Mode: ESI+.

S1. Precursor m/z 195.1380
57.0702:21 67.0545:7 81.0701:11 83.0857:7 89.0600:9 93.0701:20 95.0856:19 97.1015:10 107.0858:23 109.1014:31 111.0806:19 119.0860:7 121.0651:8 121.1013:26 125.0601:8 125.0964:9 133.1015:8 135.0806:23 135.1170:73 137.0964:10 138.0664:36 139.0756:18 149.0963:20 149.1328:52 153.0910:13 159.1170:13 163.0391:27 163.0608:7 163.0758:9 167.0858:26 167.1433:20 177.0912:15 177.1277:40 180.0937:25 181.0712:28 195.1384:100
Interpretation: Ion formula C12H19O2+; adduct and structure open. Eluted at 16.9 min.
Peaks: m/z 57.0702 C4H9+; m/z 67.0545 C5H7+; m/z 81.0701 C6H9+; m/z 83.0857 C6H11+; m/z 93.0701 C7H9+; m/z 95.0856 C7H11+; m/z 97.1015 C7H13+ (C5H6O2 lost); m/z 107.0858 C8H11+ (C4H8O2 lost); m/z 109.1014 C8H13+ (C4H6O2 lost); m/z 111.0806 C7H11O+ (C5H8O lost); m/z 119.0860 C9H11+ (C3H8O2 lost); m/z 121.0651 C8H9O+ (C4H10O lost); m/z 121.1013 C9H13+ (C3H6O2 lost); m/z 125.0601 C7H9O2+ (C5H10 lost); m/z 125.0964 C8H13O+ (C4H6O lost); m/z 133.1015 C10H13+ (C2H6O2 lost); m/z 135.0806 C9H11O+ (C3H8O lost); m/z 135.1170 C10H15+ (C2H4O2 lost); m/z 137.0964 C9H13O+ (C3H6O lost); m/z 139.0756 C8H11O2+ (C4H8 lost); m/z 149.0963 C10H13O+ (C2H6O lost); m/z 149.1328 C11H17+ (CH2O2 lost); m/z 153.0910 C9H13O2+ (C3H6 lost); m/z 159.1170 C12H15+ (2 H2O lost); m/z 167.1433 C11H19O+ (CO lost); m/z 177.1277 C12H17O+ (H2O lost); m/z 195.1384 precursor

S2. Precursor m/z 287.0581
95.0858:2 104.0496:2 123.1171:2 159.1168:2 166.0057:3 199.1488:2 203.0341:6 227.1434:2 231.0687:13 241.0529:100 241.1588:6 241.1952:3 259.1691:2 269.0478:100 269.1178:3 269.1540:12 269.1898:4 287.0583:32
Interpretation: [M+H]+ of Oxazepam (C15H11ClN2O2); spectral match. O=C1Nc2ccc(Cl)cc2C(c2ccccc2)=NC1O. (Benzodiazepines). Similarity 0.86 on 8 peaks. Eluted at 16.6 min.
Peaks: m/z 104.0496 C7H6N+; m/z 166.0057 C8H5ClNO+; m/z 231.0687 C13H12ClN2+ (C2O2 lost); m/z 241.0529 C14H10ClN2+ (CH2O2 lost); m/z 269.0478 C15H10ClN2O+ (H2O lost); m/z 287.0583 precursor

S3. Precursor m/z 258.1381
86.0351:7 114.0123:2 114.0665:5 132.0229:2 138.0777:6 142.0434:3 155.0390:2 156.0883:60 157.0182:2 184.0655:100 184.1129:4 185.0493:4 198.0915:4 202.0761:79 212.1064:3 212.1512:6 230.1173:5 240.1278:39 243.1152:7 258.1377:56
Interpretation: Neutral formula C10H19N5OS ([M+H]+); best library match Terbutrynesulfoxide, SMILES CCNc1nc(NC(C)(C)C)nc(S(C)=O)n1. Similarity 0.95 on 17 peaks. Eluted at 16.5 min.
Peaks: m/z 114.0665 C4H8N3O+; m/z 132.0229 C3H6N3OS+; m/z 138.0777 C5H8N5+; m/z 142.0434 C5H8N3S+; m/z 155.0390 C5H7N4S+; m/z 156.0883 C5H10N5O+; m/z 157.0182 C4H5N4OS+; m/z 184.0655 C6H10N5S+ (C4H10O lost); m/z 185.0493 C6H9N4OS+ (C4H11N lost); m/z 202.0761 C6H12N5OS+ (C4H8 lost); m/z 212.1512 C9H18N5O+ (CH2S lost); m/z 240.1278 C10H18N5S+ (H2O lost); m/z 258.1377 precursor

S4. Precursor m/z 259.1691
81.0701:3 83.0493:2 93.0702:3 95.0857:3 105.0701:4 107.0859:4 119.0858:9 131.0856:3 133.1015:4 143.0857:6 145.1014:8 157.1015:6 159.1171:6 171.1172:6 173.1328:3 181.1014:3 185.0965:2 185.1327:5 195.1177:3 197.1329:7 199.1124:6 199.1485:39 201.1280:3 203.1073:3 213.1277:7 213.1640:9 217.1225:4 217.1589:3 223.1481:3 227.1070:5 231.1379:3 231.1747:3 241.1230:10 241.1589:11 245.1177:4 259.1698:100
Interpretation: Ion formula C17H23O2+; adduct and structure open. Eluted at 16.8 min.
Peaks: m/z 81.0701 C6H9+; m/z 83.0493 C5H7O+; m/z 93.0702 C7H9+; m/z 95.0857 C7H11+; m/z 105.0701 C8H9+; m/z 107.0859 C8H11+; m/z 119.0858 C9H11+; m/z 131.0856 C10H11+; m/z 133.1015 C10H13+; m/z 143.0857 C11H11+; m/z 145.1014 C11H13+; m/z 157.1015 C12H13+; m/z 159.1171 C12H15+; m/z 171.1172 C13H15+ (C4H8O2 lost); m/z 173.1328 C13H17+ (C4H6O2 lost); m/z 181.1014 C14H13+ (C3H10O2 lost); m/z 185.0965 C13H13O+ (C4H10O lost); m/z 185.1327 C14H17+ (C3H6O2 lost); m/z 195.1177 C15H15+ (C2H8O2 lost); m/z 197.1329 C15H17+ (C2H6O2 lost); m/z 199.1124 C14H15O+ (C3H8O lost); m/z 199.1485 C15H19+ (C2H4O2 lost); m/z 201.1280 C14H17O+ (C3H6O lost); m/z 203.1073 C13H15O2+ (C4H8 lost); m/z 213.1277 C15H17O+ (C2H6O lost); m/z 213.1640 C16H21+ (CH2O2 lost); m/z 217.1225 C14H17O2+ (C3H6 lost); m/z 217.1589 C15H21O+ (C2H2O lost); m/z 223.1481 C17H19+ (2 H2O lost); m/z 231.1379 C15H19O2+ (C2H4 lost); m/z 231.1747 C16H23O+ (CO lost); m/z 241.1589 C17H21O+ (H2O lost); m/z 259.1698 precursor

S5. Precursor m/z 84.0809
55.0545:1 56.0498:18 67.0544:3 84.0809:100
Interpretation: Ion formula C5H10N+; adduct and structure open. Eluted at 16.7 min.
Peaks: m/z 55.0545 C4H7+ (CH3N lost); m/z 56.0498 C3H6N+ (C2H4 lost); m/z 67.0544 C5H7+ (NH3 lost); m/z 84.0809 precursor
Possible structures (probability): 0.14 Prolinol, OCC1CCCN1 as [M+H-H2O]+; 0.10 piperidin-3-ol, OC1CCCNC1 as [M+H-H2O]+; 0.05 Tetrahydropyridine, C1=CNCCC1 as [M+H]+; 0.71 not listed

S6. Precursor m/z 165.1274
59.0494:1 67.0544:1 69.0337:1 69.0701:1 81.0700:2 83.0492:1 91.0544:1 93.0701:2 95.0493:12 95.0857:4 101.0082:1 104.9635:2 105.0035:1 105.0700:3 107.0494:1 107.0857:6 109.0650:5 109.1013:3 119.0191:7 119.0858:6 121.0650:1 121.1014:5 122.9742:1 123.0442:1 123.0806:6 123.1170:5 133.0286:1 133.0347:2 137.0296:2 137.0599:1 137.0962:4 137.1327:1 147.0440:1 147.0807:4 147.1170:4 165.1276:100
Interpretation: Ion formula C11H17O+; adduct and structure open. Eluted at 16.4 min.
Peaks: m/z 59.0494 C3H7O+; m/z 67.0544 C5H7+ (C6H10O lost); m/z 69.0337 C4H5O+ (C7H12 lost); m/z 69.0701 C5H9+ (C6H8O lost); m/z 81.0700 C6H9+ (C5H8O lost); m/z 83.0492 C5H7O+ (C6H10 lost); m/z 91.0544 C7H7+ (C4H10O lost); m/z 93.0701 C7H9+ (C4H8O lost); m/z 95.0493 C6H7O+ (C5H10 lost); m/z 95.0857 C7H11+ (C4H6O lost); m/z 105.0700 C8H9+ (C3H8O lost); m/z 107.0494 C7H7O+ (C4H10 lost); m/z 107.0857 C8H11+ (C3H6O lost); m/z 109.0650 C7H9O+ (C4H8 lost); m/z 109.1013 C8H13+ (C3H4O lost); m/z 119.0858 C9H11+ (C2H6O lost); m/z 121.0650 C8H9O+ (C3H8 lost); m/z 121.1014 C9H13+ (C2H4O lost); m/z 123.0806 C8H11O+ (C3H6 lost); m/z 123.1170 C9H15+ (C2H2O lost); m/z 137.0962 C9H13O+ (C2H4 lost); m/z 137.1327 C10H17+ (CO lost); m/z 147.1170 C11H15+ (H2O lost); m/z 165.1276 precursor

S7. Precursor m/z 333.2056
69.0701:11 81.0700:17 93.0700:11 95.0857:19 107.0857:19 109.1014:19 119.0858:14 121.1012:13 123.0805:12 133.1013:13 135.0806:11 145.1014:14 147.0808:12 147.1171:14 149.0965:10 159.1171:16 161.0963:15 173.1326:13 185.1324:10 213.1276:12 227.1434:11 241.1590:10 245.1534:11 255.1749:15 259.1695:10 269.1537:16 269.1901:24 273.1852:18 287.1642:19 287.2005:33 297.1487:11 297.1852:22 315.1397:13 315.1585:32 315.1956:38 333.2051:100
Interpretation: Ion formula C20H29O4+; adduct and structure open. Eluted at 16.7 min.
Peaks: m/z 69.0701 C5H9+; m/z 81.0700 C6H9+; m/z 93.0700 C7H9+; m/z 95.0857 C7H11+; m/z 107.0857 C8H11+; m/z 109.1014 C8H13+; m/z 119.0858 C9H11+; m/z 121.1012 C9H13+; m/z 123.0805 C8H11O+; m/z 133.1013 C10H13+; m/z 135.0806 C9H11O+; m/z 145.1014 C11H13+; m/z 147.0808 C10H11O+; m/z 147.1171 C11H15+; m/z 149.0965 C10H13O+; m/z 159.1171 C12H15+; m/z 161.0963 C11H13O+; m/z 173.1326 C13H17+; m/z 185.1324 C14H17+; m/z 213.1276 C15H17O+; m/z 227.1434 C16H19O+; m/z 241.1590 C17H21O+ (C3H8O3 lost); m/z 245.1534 C16H21O2+ (C4H8O2 lost); m/z 255.1749 C18H23O+ (C2H6O3 lost); m/z 259.1695 C17H23O2+ (C3H6O2 lost); m/z 269.1537 C18H21O2+ (C2H8O2 lost); m/z 269.1901 C19H25O+ (CH2O2 + H2O lost); m/z 273.1852 C18H25O2+ (C2H4O2 lost); m/z 287.1642 C18H23O3+ (C2H6O lost); m/z 287.2005 C19H27O2+ (CH2O2 lost); m/z 297.1852 C20H25O2+ (2 H2O lost); m/z 315.1956 C20H27O3+ (H2O lost); m/z 333.2051 precursor

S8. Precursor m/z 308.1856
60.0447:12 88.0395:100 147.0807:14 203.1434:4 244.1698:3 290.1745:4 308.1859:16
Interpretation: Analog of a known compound (CC(C)(C)c1ccc(CCCNC(CC(N)=O)C(=O)O)cc1); mass difference +0.9840, +O -HN. Likely C17H25NO4, observed as [M+H]+. The link is tentative. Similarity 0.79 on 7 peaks. Eluted at 16.6 min.
Peaks: m/z 60.0447 C2H6NO+; m/z 88.0395 C3H6NO2+; m/z 203.1434 C14H19O+; m/z 244.1698 C16H22NO+ (CH2O2 + H2O lost); m/z 290.1745 C17H24NO3+ (H2O lost); m/z 308.1859 precursor

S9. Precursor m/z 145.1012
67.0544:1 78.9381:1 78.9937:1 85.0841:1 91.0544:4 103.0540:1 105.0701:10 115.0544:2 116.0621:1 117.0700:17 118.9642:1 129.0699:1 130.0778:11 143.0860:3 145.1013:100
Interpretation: Ion formula C11H13+; adduct and structure open. Eluted at 16.8 min.
Peaks: m/z 67.0544 C5H7+ (C6H6 lost); m/z 91.0544 C7H7+ (C4H6 lost); m/z 105.0701 C8H9+ (C3H4 lost); m/z 115.0544 C9H7+ (C2H6 lost); m/z 117.0700 C9H9+ (C2H4 lost); m/z 129.0699 C10H9+ (CH4 lost); m/z 130.0778 C10H10+•; m/z 145.1013 precursor

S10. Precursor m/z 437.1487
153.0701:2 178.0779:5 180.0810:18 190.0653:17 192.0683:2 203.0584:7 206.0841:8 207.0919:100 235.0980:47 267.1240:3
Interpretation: Level 2: Losartan carboxylic acid | C22H21ClN6O2 | [M+H]+ | CCCCc1nc(Cl)c(C(=O)O)n1Cc1ccc(-c2ccccc2-c2nn[nH]n2)cc1. Class: Benzene and substituted derivatives. Eluted at 16.8 min.
Peaks: m/z 153.0701 C12H9+; m/z 180.0810 C13H10N+; m/z 190.0653 C14H8N+; m/z 203.0584 C8H12ClN2O2+; m/z 207.0919 C14H11N2+; m/z 235.0980 C14H11N4+

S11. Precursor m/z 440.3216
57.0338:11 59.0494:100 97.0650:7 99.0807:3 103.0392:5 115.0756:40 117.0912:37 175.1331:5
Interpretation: Ion C21H46NO8+, likely [M+NH4]+ of C21H42O8; structure open. Likely class: Organooxygen compounds. Eluted at 16.5 min.
Peaks: m/z 57.0338 C3H5O+; m/z 59.0494 C3H7O+; m/z 97.0650 C6H9O+; m/z 103.0392 C4H7O3+; m/z 115.0756 C6H11O2+; m/z 117.0912 C6H13O2+; m/z 175.1331 C9H19O3+
Possible structures for C21H42O8 [M+NH4]+ (probability): 0.10 CC(O)COC(C)COC(C)COC(C)COC(C)COC(C)COCC1CO1 (in silico); 0.03 CC(=O)COC(C)COC(C)COC(C)COC(C)COC(C)COC(C)CO (in silico); 0.87 not listed

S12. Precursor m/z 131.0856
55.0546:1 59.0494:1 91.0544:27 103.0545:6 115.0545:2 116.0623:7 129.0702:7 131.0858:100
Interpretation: Ion formula C10H11+; adduct and structure open. Likely class: Benzene and substituted derivatives. Eluted at 16.5 min.
Peaks: m/z 91.0544 C7H7+ (C3H4 lost); m/z 103.0545 C8H7+ (C2H4 lost); m/z 115.0545 C9H7+ (CH4 lost); m/z 116.0623 C9H8+•; m/z 131.0858 precursor

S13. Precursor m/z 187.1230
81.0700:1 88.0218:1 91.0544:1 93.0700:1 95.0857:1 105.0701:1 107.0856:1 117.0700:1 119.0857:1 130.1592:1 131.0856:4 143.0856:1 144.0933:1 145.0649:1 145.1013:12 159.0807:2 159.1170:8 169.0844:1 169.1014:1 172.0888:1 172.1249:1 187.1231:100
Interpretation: Ion formula C12H15N2+; adduct and structure open. Eluted at 16.9 min.
Peaks: m/z 81.0700 C6H9+; m/z 91.0544 C7H7+ (C5H8N2 lost); m/z 93.0700 C7H9+ (C5H6N2 lost); m/z 95.0857 C7H11+ (C5H4N2 lost); m/z 105.0701 C8H9+ (C4H6N2 lost); m/z 107.0856 C8H11+ (C4H4N2 lost); m/z 117.0700 C9H9+ (C3H6N2 lost); m/z 119.0857 C9H11+ (C3H4N2 lost); m/z 131.0856 C10H11+ (C2H4N2 lost); m/z 143.0856 C11H11+ (CH4N2 lost); m/z 145.1013 C11H13+ (CH2N2 lost); m/z 187.1231 precursor

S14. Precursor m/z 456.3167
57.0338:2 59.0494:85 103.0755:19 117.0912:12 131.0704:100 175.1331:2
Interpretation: Ion C21H46NO9+, likely [M+NH4]+ of C21H42O9; structure open. Likely class: Organooxygen compounds. Eluted at 16.9 min.
Peaks: m/z 59.0494 C3H7O+; m/z 103.0755 C5H11O2+; m/z 117.0912 C6H13O2+; m/z 131.0704 C6H11O3+
Possible structures for C21H42O9 [M+NH4]+ (probability): 0.15 CC(O)COC(C)COC(C)COC(C)COC(C)COC(C)COC(C)C(=O)O (in silico); 0.05 CC(O)COC(C)COC(C)COC(C)COC(C)COC(C)COCCC(=O)O; 0.80 not listed

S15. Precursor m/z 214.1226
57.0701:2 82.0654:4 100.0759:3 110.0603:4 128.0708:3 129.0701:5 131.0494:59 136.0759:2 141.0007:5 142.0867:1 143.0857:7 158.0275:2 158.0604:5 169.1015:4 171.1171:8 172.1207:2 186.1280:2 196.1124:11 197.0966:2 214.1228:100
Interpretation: Ion C14H16NO+, likely [M+H]+ of C14H15NO; structure open. Eluted at 16.6 min.
Peaks: m/z 82.0654 C5H8N+; m/z 100.0759 C5H10NO+; m/z 110.0603 C6H8NO+; m/z 129.0701 C10H9+ (C4H7NO lost); m/z 131.0494 C9H7O+ (C5H9N lost); m/z 143.0857 C11H11+ (C3H5NO lost); m/z 158.0604 C10H8NO+ (C4H8 lost); m/z 169.1015 C13H13+ (CH3NO lost); m/z 171.1171 C13H15+ (HNCO lost); m/z 186.1280 C13H16N+ (CO lost); m/z 196.1124 C14H14N+ (H2O lost); m/z 214.1228 precursor

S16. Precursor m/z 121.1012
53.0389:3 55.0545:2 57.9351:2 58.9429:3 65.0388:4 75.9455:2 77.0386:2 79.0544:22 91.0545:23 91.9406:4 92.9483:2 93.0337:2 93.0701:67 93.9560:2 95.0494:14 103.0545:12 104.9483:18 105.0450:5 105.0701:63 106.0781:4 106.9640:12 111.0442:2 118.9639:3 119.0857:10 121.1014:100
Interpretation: Ion formula C9H13+; adduct and structure open. Eluted at 16.5 min.
Peaks: m/z 65.0388 C5H5+ (C4H8 lost); m/z 79.0544 C6H7+ (C3H6 lost); m/z 91.0545 C7H7+ (C2H6 lost); m/z 93.0701 C7H9+ (C2H4 lost); m/z 105.0701 C8H9+ (CH4 lost); m/z 121.1014 precursor

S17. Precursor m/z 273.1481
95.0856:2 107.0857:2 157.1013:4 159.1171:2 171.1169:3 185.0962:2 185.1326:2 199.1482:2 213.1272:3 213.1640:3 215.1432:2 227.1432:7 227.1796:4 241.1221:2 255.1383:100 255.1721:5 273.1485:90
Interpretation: Ion formula C17H21O3+; adduct and structure open. Eluted at 16.8 min.
Peaks: m/z 227.1432 C16H19O+ (CH2O2 lost); m/z 255.1383 C17H19O2+ (H2O lost); m/z 273.1485 precursor

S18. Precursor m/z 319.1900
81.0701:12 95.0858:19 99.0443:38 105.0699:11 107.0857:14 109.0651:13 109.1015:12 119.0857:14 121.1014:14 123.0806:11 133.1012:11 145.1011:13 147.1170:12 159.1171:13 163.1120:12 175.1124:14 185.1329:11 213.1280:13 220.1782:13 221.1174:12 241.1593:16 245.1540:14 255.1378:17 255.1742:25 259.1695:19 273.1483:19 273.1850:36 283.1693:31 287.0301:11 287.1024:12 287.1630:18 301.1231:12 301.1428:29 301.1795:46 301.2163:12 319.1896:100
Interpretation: Ion formula C19H27O4+; adduct and structure open. Eluted at 16.5 min.
Peaks: m/z 81.0701 C6H9+; m/z 95.0858 C7H11+; m/z 99.0443 C5H7O2+; m/z 105.0699 C8H9+; m/z 107.0857 C8H11+; m/z 109.0651 C7H9O+; m/z 109.1015 C8H13+; m/z 119.0857 C9H11+; m/z 121.1014 C9H13+; m/z 123.0806 C8H11O+; m/z 133.1012 C10H13+; m/z 145.1011 C11H13+; m/z 147.1170 C11H15+; m/z 159.1171 C12H15+; m/z 163.1120 C11H15O+; m/z 175.1124 C12H15O+; m/z 185.1329 C14H17+; m/z 213.1280 C15H17O+; m/z 221.1174 C13H17O3+ (C6H10O lost); m/z 241.1593 C17H21O+ (C2H6O3 lost); m/z 245.1540 C16H21O2+ (C3H6O2 lost); m/z 255.1378 C17H19O2+ (C2H8O2 lost); m/z 255.1742 C18H23O+ (CH2O2 + H2O lost); m/z 259.1695 C17H23O2+ (C2H4O2 lost); m/z 273.1483 C17H21O3+ (C2H6O lost); m/z 273.1850 C18H25O2+ (CH2O2 lost); m/z 283.1693 C19H23O2+ (2 H2O lost); m/z 301.1795 C19H25O3+ (H2O lost); m/z 319.1896 precursor

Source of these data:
Acquired on: Q Exactive HF
Sample: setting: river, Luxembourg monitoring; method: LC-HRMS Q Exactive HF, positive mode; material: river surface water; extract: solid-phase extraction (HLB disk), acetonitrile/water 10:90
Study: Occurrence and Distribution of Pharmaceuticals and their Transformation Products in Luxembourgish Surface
